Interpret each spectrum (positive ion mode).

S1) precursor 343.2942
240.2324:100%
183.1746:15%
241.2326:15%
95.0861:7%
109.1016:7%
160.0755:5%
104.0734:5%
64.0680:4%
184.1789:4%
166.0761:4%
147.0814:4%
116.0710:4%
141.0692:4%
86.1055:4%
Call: Ion formula C19H39N2O3+; adduct and structure open. Eluted at 5.5 min.
Peaks: 95.0861 = C7H11+; 109.1016 = C8H13+; 147.0814 = C10H11O+; 183.1746 = C12H23O+; 240.2324 = C15H30NO+

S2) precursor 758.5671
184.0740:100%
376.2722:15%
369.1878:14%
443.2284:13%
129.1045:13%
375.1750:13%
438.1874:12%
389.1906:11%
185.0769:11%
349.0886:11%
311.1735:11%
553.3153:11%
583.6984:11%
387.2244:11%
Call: [M+H]+ of PC 34:2, C42H80NO8P (rule-based lipid annotation). Only the total of carbons and double bonds is known. Eluted at 6.1 min.
Peaks: 311.1735 = C16H25NO5+•

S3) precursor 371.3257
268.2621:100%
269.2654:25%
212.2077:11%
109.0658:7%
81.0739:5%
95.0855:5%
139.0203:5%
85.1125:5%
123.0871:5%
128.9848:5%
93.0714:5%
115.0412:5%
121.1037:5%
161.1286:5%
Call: Ion formula C21H43N2O3+; adduct and structure open. Eluted at 6.1 min.
Peaks: 95.0855 = C7H11+; 161.1286 = C7H17N2O2+; 268.2621 = C17H34NO+

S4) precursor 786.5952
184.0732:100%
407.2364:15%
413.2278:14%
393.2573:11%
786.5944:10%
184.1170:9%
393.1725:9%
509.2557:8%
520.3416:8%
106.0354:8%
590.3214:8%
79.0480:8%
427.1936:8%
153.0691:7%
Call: PC 36:2, C44H84NO8P, [M+H]+; phosphatidylcholine by its class-specific fragments. Eluted at 6.6 min.
Peaks: 153.0691 = C12H9+; 520.3416 = C26H51NO7P+; 786.5944 = C44H85NO8P+ precursor

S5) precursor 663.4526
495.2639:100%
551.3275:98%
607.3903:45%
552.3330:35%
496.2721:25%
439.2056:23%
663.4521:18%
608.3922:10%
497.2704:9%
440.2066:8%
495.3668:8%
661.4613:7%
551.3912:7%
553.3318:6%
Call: C42H63O4P, [M+H]+: Tris(2,4-di-tert-butylphenyl)phosphate or an isomer (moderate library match). CC(C)(C)c1ccc(OP(=O)(Oc2ccc(C(C)(C)C)cc2C(C)(C)C)Oc2ccc(C(C)(C)C)cc2C(C)(C)C)c(C(C)(C)C)c1. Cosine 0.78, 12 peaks. Eluted at 10.5 min.
Peaks: 439.2056 = C26H32O4P+; 495.2639 = C30H40O4P+; 496.2721 = C30H41O4P+•; 551.3275 = C34H48O4P+; 607.3903 = C38H56O4P+ loss of C4H8; 663.4521 = C42H64O4P+ precursor

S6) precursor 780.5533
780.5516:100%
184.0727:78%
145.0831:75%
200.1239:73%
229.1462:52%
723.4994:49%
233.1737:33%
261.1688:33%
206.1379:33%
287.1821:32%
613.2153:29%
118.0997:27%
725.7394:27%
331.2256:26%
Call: phosphatidylcholine; PC 36:5; C44H78NO8P; [M+H]+. Eluted at 10.7 min.
Peaks: 206.1379 = C9H20NO4+; 229.1462 = C15H19NO+•; 233.1737 = C12H25O4+; 261.1688 = C13H25O5+; 331.2256 = C21H31O3+; 780.5516 = C44H79NO8P+ precursor

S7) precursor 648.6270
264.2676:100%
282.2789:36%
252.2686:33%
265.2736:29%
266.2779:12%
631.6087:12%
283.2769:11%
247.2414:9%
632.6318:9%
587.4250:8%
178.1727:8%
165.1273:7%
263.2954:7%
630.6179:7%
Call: Head-group and chain ions give ceramide: Cer 18:1;O2/24:1, C42H81NO3, [M+H]+. Eluted at 11.6 min.
Peaks: 165.1273 = C11H17O+; 247.2414 = C18H31+; 252.2686 = C17H34N+; 264.2676 = C18H34N+; 282.2789 = C18H36NO+; 630.6179 = C42H80NO2+ loss of H2O

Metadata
Source: Mus musculus
MS platform: maXis
Study design: Metabolomes of organs from germ-free and specific pathogen free female mice were profiled to see how the microbiota shapes the chemistry of many body sites. Tissues were extracted with ethanol-water or methanol-water, with blanks and pooled mixes included.
Sample metadata: sex: female; extract: ethanol-water (9:1); method: extraction ethanol-water (9:1); C18 positive ESI; health: healthy; genotype: specific pathogen free
Study: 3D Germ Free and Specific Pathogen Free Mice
